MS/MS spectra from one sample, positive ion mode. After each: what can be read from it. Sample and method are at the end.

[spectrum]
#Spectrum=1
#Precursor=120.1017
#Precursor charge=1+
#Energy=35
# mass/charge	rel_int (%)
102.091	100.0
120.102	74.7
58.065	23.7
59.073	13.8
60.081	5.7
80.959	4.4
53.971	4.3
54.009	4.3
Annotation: The ion is C5H14NO2+. Estimated probability 1.00. Eluted at 6.7 min.
Possible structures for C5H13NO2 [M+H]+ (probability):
0.47 1-hydroxy-2-(trimethylazaniumyl)ethanolate, C[N+](C)(C)CC([O-])O
0.53 not listed

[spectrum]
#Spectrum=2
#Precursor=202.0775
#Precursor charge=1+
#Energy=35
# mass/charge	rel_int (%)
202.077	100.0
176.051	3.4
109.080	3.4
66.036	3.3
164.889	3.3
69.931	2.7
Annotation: Unassigned. Eluted at 6.8 min.

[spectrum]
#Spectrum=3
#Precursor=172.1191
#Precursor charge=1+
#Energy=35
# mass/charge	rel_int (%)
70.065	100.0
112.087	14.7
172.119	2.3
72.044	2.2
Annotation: Likely formula C6H13N5O ([M+H]+, ion C6H14N5O+). Estimated probability 0.86. Eluted at 6.8 min.

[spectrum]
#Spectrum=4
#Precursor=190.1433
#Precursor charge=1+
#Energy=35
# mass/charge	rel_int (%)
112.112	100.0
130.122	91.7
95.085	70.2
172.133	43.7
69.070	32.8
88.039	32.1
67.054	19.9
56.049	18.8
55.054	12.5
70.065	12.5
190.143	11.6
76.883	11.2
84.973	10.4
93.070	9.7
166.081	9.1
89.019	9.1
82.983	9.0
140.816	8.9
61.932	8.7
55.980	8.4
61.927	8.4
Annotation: Likely formula C9H19NO3 ([M+H]+, ion C9H20NO3+). Class: Carboxylic acids and derivatives. Estimated probability 0.93. Eluted at 6.9 min.
Possible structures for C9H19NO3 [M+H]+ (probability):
0.19 CCCCCC(O)C(N)CC(=O)O (in silico)
0.03 CCCCC(O)CC(N)CC(=O)O (in silico)
0.78 not listed

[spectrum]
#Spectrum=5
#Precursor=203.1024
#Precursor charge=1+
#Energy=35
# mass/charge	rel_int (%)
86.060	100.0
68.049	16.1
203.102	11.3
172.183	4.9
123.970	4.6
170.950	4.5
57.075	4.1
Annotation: The ion is C8H15N2O4+. Estimated probability 0.93. Eluted at 7.0 min.
Possible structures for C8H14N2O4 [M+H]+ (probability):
0.29 Hydroxyprolyl-Alanine, CC(NC(=O)C1CC(O)CN1)C(=O)O
0.14 H-Ala-Hyp-OH, CC(N)C(=O)N1CC(O)CC1C(=O)O
0.57 not listed

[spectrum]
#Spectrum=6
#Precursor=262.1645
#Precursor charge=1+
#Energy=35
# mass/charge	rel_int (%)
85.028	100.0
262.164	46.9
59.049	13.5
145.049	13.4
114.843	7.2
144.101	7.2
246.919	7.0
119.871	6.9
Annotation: CAR 5:0;O, C12H23NO5, [M+H]+; acylcarnitine by its class-specific fragments. The places of the oxygens and of any double bond are not determined. Eluted at 7.0 min.

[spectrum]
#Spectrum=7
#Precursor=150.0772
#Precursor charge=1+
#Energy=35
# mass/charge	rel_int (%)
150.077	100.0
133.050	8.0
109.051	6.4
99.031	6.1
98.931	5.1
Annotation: The ion is C6H8N5+. Estimated probability 1.00. Eluted at 7.3 min.

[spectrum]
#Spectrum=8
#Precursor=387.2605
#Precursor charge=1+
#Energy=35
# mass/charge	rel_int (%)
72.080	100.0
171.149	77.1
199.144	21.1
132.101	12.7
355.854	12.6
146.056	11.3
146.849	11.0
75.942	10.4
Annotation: Likely formula C18H34N4O5 ([M+H]+, ion C18H35N4O5+). Class: Polypeptides. Estimated probability 0.91. Eluted at 7.5 min.

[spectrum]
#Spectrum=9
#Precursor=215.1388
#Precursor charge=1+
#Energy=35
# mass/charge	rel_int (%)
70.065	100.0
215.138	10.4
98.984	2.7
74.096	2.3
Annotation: The ion is C10H19N2O3+. Class: Carboxylic acids and derivatives. Estimated probability 0.95. Eluted at 7.5 min.

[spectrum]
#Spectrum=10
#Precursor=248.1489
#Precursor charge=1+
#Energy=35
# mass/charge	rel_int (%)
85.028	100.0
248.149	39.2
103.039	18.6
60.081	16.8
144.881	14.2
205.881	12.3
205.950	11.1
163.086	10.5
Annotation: Lipid: CAR 4:0;O (C11H21NO5, [M+H]+). Eluted at 7.7 min.

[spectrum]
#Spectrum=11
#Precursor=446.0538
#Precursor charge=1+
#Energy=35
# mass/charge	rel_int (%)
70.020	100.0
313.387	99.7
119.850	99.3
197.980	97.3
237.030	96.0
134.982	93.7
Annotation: Not annotated. Eluted at 8.0 min.

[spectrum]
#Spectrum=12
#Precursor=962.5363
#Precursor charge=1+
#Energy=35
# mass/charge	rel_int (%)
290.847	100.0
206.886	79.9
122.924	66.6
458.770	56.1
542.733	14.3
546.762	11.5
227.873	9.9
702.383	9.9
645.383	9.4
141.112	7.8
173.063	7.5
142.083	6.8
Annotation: Unassigned. Eluted at 8.2 min.

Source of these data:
MS platform: Obitrap ID-X Tribrid
Sample metadata: run type: pooled QC; method: HILIC, positive ESI, metabolomics; material: Bone
Study: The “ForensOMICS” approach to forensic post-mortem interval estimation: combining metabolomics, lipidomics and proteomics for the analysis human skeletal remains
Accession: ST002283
